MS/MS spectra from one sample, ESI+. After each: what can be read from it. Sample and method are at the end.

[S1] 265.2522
- major, above 15% of base peak: 55.055 [C4H7+] 57.070 [C4H9+] 67.055 [C5H7+] 69.070 [C5H9+] 71.086 [C5H11+] 81.070 [C6H9+] 83.086 [C6H11+] 93.070 [C7H9+] 95.086 [C7H11+] 97.101 [C7H13+] 109.101 [C8H13+] 111.117 [C8H15+] 121.101 [C9H13+] 123.117 [C9H15+] 135.117 [C10H15+] 149.133 [C11H17+] 163.148 [C12H19+] 247.242 [C18H31+ (loss of H2O)] 265.253 [C18H33O+ (precursor)]
- minor, below 15%: 57.034 [C3H5O+] 79.055 [C6H7+] 85.065 [C5H9O+] 85.101 [C6H13+] 97.065 [C6H9O+] 99.081 [C6H11O+] 107.086 [C8H11+] 111.080 [C7H11O+] 113.096 128.954 137.133 [C10H17+] 139.112 [C9H15O+] 151.075 151.149 [C11H19+] 177.164 [C13H21+ (loss of C5H12O)] 191.179 [C14H23+ (loss of C4H10O)] 248.246
Annotation: [M+H-H2O]+ of FA 18:1, C18H34O2; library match, given at the level the spectrum supports. Eluted at 6.9 min.

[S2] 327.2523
- major, above 15% of base peak: 277.216 [C18H29O2+ (loss of CH6O2)] 295.227 [C18H31O3+ (loss of CH4O)]
- minor, below 15%: 60.997 71.086 [C5H11+] 81.070 [C6H9+] 93.070 [C7H9+] 95.016 95.086 [C7H11+] 99.081 [C6H11O+] 107.086 [C8H11+] 151.111 [C10H15O+] 213.941 296.230
Annotation: Ion C19H35O4+, likely [M+H]+ of C19H34O4; structure open. (p = 0.98). Eluted at 6.9 min.
Candidates for C19H34O4 [M+H]+, with the chance of each: methyl 10,13-dioxooctadecanoate, CCCCCC(=O)CCC(=O)CCCCCCCCC(=O)OC: 5%; dimethyl heptadec-8-enedioate, COC(=O)CCCCCCC=CCCCCCCCC(=O)OC: 4%; methyl 9,12-dioxooctadecanoate, CCCCCCC(=O)CCC(=O)CCCCCCCC(=O)OC: 3%; other: 88%

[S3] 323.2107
- major, above 15% of base peak: 91.054 [C7H7+] 198.128 [C14H16N+] 323.213 [C21H27N2O+ (precursor)]
- minor, below 15%: 73.006 74.908 74.952 118.929 122.150 181.101 [C14H13+]
Annotation: Ion C21H27N2O+, likely [M+H]+ of C21H26N2O; structure open. Class: Benzene and substituted derivatives. (p = 0.98). Eluted at 6.4 min.
Candidates for C21H26N2O [M+H]+, with the chance of each: 3-Cyclohexyl-1,1-dibenzylurea, O=C(NC1CCCCC1)N(Cc1ccccc1)Cc1ccccc1: 35%; other: 65%

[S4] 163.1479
- major, above 15% of base peak: 81.070 [C6H9+ (loss of C6H10)] 93.070 [C7H9+ (loss of C5H10)] 95.086 [C7H11+ (loss of C5H8)] 100.024 105.034 107.086 [C8H11+ (loss of C4H8)] 121.101 [C9H13+ (loss of C3H6)] 163.148 [C12H19+ (precursor)]
- minor, below 15%: 67.054 [C5H7+ (loss of C7H12)] 69.070 [C5H9+ (loss of C7H10)] 79.054 [C6H7+ (loss of C6H12)] 83.086 [C6H11+ (loss of C6H8)] 113.964 121.957 135.116 [C10H15+ (loss of C2H4)]
Annotation: The ion is C12H19+. (p = 0.99). Eluted at 6.8 min.

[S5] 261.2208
- major, above 15% of base peak: 71.086 [C5H11+] 81.070 [C6H9+] 93.070 [C7H9+] 95.086 [C7H11+] 99.081 [C6H11O+] 131.086 [C10H11+] 147.117 [C11H15+] 243.211 [C18H27+ (loss of H2O)] 261.221 [C18H29O+ (precursor)]
- minor, below 15%: 55.055 [C4H7+] 67.055 [C5H7+] 69.070 [C5H9+] 79.055 [C6H7+] 83.086 [C6H11+] 83.991 91.054 100.031 105.070 [C8H9+] 107.086 [C8H11+] 109.101 [C8H13+] 117.000 119.085 [C9H11+] 121.101 [C9H13+] 135.116 [C10H15+] 140.969 145.101 [C11H13+] 148.120 149.134 159.117 [C12H15+] 161.133 [C12H17+] 163.112 165.127 [C11H17O+ (loss of C7H12)] 173.133 [C13H17+ (loss of C5H12O)] 187.149 [C14H19+ (loss of C4H10O)] 191.141 241.268
Annotation: The ion is C18H29O+. Class: Fatty Acyls. (p = 1.00). Eluted at 6.7 min.

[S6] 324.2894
- major, above 15% of base peak: 62.061 [C2H8NO+]
- minor, below 15%: 57.070 67.055 [C5H7+] 69.070 81.070 [C6H9+] 83.086 85.102 95.086 [C7H11+] 97.102 109.101 133.102 232.293 306.278 324.290 [C20H38NO2+ (precursor)]
Annotation: [M+H]+ of NAE 18:2, C20H37NO2. (p = 0.97). Eluted at 7.0 min.

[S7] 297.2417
- major, above 15% of base peak: 67.055 [C5H7+] 69.070 [C5H9+] 81.070 [C6H9+] 93.070 [C7H9+] 95.086 [C7H11+] 107.086 [C8H11+] 109.101 [C8H13+] 121.101 [C9H13+] 123.117 [C9H15+] 232.929 261.221 [C18H29O+ (loss of 2 H2O)] 279.232 [C18H31O2+ (loss of H2O)] 297.243 [C18H33O3+ (precursor)]
- minor, below 15%: 55.055 [C4H7+] 79.055 [C6H7+] 80.948 83.086 [C6H11+] 85.065 [C5H9O+] 97.101 [C7H13+] 119.086 [C9H11+] 131.086 [C10H11+] 133.101 [C10H13+] 135.117 [C10H15+] 137.133 [C10H17+] 139.112 [C9H15O+] 145.102 [C11H13+] 147.117 [C11H15+] 149.133 [C11H17+] 151.112 [C10H15O+] 161.133 [C12H17+] 173.133 187.148 243.211 [C18H27+ (loss of 3 H2O)] 250.940 262.225 280.236
Annotation: The ion is C18H33O3+. (p = 1.00). Eluted at 6.2 min.

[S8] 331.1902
- major, above 15% of base peak: 203.106 [C13H15O2+] 331.190 [C20H27O4+ (precursor)]
- minor, below 15%: 96.878 109.102 [C8H13+] 128.139 265.286 285.185 [C19H25O2+ (loss of CH2O2)]
Annotation: The ion is C20H27O4+. (p = 0.99). Eluted at 6.6 min.
Candidates for C20H26O4 [M+H]+, with the chance of each: COc1cc(C2(C(=O)O)CCCCC2)c(OC)c2c1C1CCC2C1: 9%; CC(C)c1c(O)cc2c(c1O)C1CC3C(C)(C)CCCC23C(=O)O1: 4%; CC(C)c1cc2c(cc1O)C(=O)CC1C(C)(C(=O)O)CCCC21C: 3%; other: 84%

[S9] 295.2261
- major, above 15% of base peak: 67.055 [C5H7+] 71.086 [C5H11+] 90.977 93.070 [C7H9+] 95.086 [C7H11+] 99.080 [C6H11O+] 151.112 [C10H15O+] 277.216 [C18H29O2+ (loss of H2O)] 295.226 [C18H31O3+ (precursor)]
- minor, below 15%: 55.055 [C4H7+] 69.070 [C5H9+] 79.055 [C6H7+] 81.034 [C5H5O+] 81.070 [C6H9+] 91.054 [C7H7+] 95.049 [C6H7O+] 97.065 [C6H9O+] 97.101 [C7H13+] 105.070 [C8H9+] 107.085 [C8H11+] 109.101 [C8H13+] 119.086 [C9H11+] 121.101 [C9H13+] 133.101 [C10H13+] 135.117 [C10H15+] 137.096 [C9H13O+] 139.112 [C9H15O+] 147.117 153.127 [C10H17O+] 158.964 161.133 [C12H17+] 163.112 179.143 [C12H19O+] 221.154 [C14H21O2+ (loss of C4H10O)] 249.220 278.220
Annotation: The ion is C18H31O3+. (p = 1.00). Eluted at 6.9 min.

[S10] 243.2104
- major, above 15% of base peak: 131.085 [C10H11+] 173.132 [C13H17+ (loss of C5H10)] 243.211 [C18H27+ (precursor)]
- minor, below 15%: 145.102 [C11H13+ (loss of C7H14)]
Annotation: The ion is C18H27+. (p = 0.99). Eluted at 6.7 min.

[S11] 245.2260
- major, above 15% of base peak: 81.070 [C6H9+] 95.086 [C7H11+] 119.086 [C9H11+] 121.101 [C9H13+] 133.101 [C10H13+] 135.116 [C10H15+] 147.116 [C11H15+ (loss of C7H14)] 149.133 [C11H17+ (loss of C7H12)] 161.133 [C12H17+ (loss of C6H12)] 175.148 [C13H19+ (loss of C5H10)] 245.226 [C18H29+ (precursor)]
- minor, below 15%: 51.061 53.077 57.997 69.070 [C5H9+] 79.055 [C6H7+] 91.054 [C7H7+] 93.070 [C7H9+] 105.070 [C8H9+] 107.085 [C8H11+] 109.101 [C8H13+] 123.117 [C9H15+] 163.148 [C12H19+ (loss of C6H10)] 189.164 [C14H21+ (loss of C4H8)] 203.180 [C15H23+ (loss of C3H6)] 225.274
Annotation: The ion is C18H29+. (p = 1.00). Eluted at 6.6 min.

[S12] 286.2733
- major, above 15% of base peak: 62.060 [C2H8NO+] 286.274 [C17H36NO2+ (precursor)]
- minor, below 15%: 57.070 [C4H9+] 58.066 69.070 [C5H9+] 71.086 [C5H11+] 81.070 [C6H9+] 83.086 [C6H11+] 85.101 [C6H13+] 95.086 [C7H11+] 109.102 [C8H13+] 268.263 [C17H34NO+ (loss of H2O)] 269.248 [C17H33O2+ (loss of NH3)]
Annotation: Level 2: Pentadecanoyl Ethanolamide | C17H35NO2 | [M+H]+ | CCCCCCCCCCCCCCC(=O)NCCO The spectrum does not place double bonds or branches. Eluted at 6.7 min.

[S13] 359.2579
- major, above 15% of base peak: 151.075 [C9H11O2+] 175.112 [C12H15O+] 177.091 [C11H13O2+] 191.107 [C12H15O2+] 205.122 [C13H17O2+] 359.258 [C23H35O3+ (precursor)]
- minor, below 15%: 67.055 81.070 [C6H9+] 94.003 95.086 [C7H11+] 99.041 107.085 109.101 [C8H13+] 119.085 121.101 123.117 135.080 144.996 161.096 [C11H13O+] 163.112 173.097 [C12H13O+] 173.988 178.094 189.128 [C13H17O+] 192.111 203.108 217.121 219.136 231.139 237.234 313.252 341.249 [C23H33O2+ (loss of H2O)]
Annotation: The ion is C23H35O3+. (p = 1.00). Eluted at 6.8 min.

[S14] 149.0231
- major, above 15% of base peak: 121.029 [C7H5O2+ (loss of CO)] 149.023 [C8H5O3+ (precursor)]
- minor, below 15%: 65.039 [C5H5+ (loss of C3O3)] 79.054 80.948 81.070 93.033 [C6H5O+ (loss of C2O2)] 93.070 94.976 107.086 121.101
Annotation: The ion is C8H5O3+. (p = 1.00). Eluted at 6.7 min.

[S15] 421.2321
- major, above 15% of base peak: 146.982 [C2H5NaO4P+] 321.144 [C12H27NaO6P+] 421.233 [C18H39NaO7P+ (precursor)]
- minor, below 15%: 80.948 87.880 90.977 221.055 [C6H15NaO5P+] 310.052 341.267 [C18H38NaO4+ (loss of HPO3)] 399.940
Annotation: Ion C18H39NaO7P+, likely [M+Na]+ of C18H39O7P; structure open. (p = 0.97). Eluted at 6.6 min.
Candidates for C18H39O7P [M+Na]+, with the chance of each: Tri(butoxyethyl)phosphate, CCCCOCCOP(=O)(OCCOCCCC)OCCOCCCC: 17%; other: 83%

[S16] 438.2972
- major, above 15% of base peak: 266.284 [C18H36N+] 284.295 [C18H38NO+] 420.288 [C21H43NO5P+ (loss of H2O)]
- minor, below 15%: 81.070 [C6H9+] 84.081 [C5H10N+] 93.070 95.086 [C7H11+] 107.086 109.101 267.287 364.260 [C18H39NO4P+ (loss of C3H6O2)] 438.297 [C21H45NO6P+ (precursor)]
Annotation: LPE O-16:1, C21H44NO6P, [M+H]+ (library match). Eluted at 6.4 min.

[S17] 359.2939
- major, above 15% of base peak: 67.055 [C5H7+] 69.070 [C5H9+] 81.070 [C6H9+] 83.086 [C6H11+] 93.070 [C7H9+] 95.086 [C7H11+] 107.086 [C8H11+] 109.101 [C8H13+] 121.101 [C9H13+] 123.117 [C9H15+] 133.101 [C10H13+] 135.117 [C10H15+] 147.117 [C11H15+] 149.133 [C11H17+] 163.148 [C12H19+] 165.091 177.163 [C13H21+] 181.123 [C11H17O2+] 195.138 [C12H19O2+] 249.185 [C16H25O2+] 359.294 [C24H39O2+ (precursor)]
- minor, below 15%: 79.054 [C6H7+] 97.101 [C7H13+] 105.070 [C8H9+] 119.085 [C9H11+] 135.080 [C9H11O+] 145.101 [C11H13+] 161.133 [C12H17+] 163.112 [C11H15O+] 167.107 [C10H15O2+] 175.148 [C13H19+] 177.127 [C12H17O+] 203.179 [C15H23+] 217.195 [C16H25+] 221.154 [C14H21O2+] 235.169 [C15H23O2+]
Annotation: C24H40O3, seen as [M+H-H2O]+. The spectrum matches Lithocholic acid, C1CC2(C)C(CCC3C2CCC2(C)C(C(C)CCC(=O)O)CCC32)CC1O (MSI level 2). Eluted at 6.6 min.

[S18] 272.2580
- major, above 15% of base peak: 62.060 [C2H8NO+]
- minor, below 15%: 57.070 [C4H9+] 71.086 [C5H11+] 85.102 95.086 119.867 250.881 254.247 255.232 [C16H31O2+ (loss of NH3)] 264.727 272.259 [C16H34NO2+ (precursor)]
Annotation: N-acylethanolamine; NAE 14:0; C16H33NO2; [M+H]+. Eluted at 6.5 min.

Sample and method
Organism: Rattus norvegicus
Mass spectrometer: Q Exactive
Preparation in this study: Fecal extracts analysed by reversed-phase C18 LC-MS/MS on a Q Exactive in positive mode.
Treatment: prebiotic diet
Material: feces
Study: ONR Primary - Rat - fecal
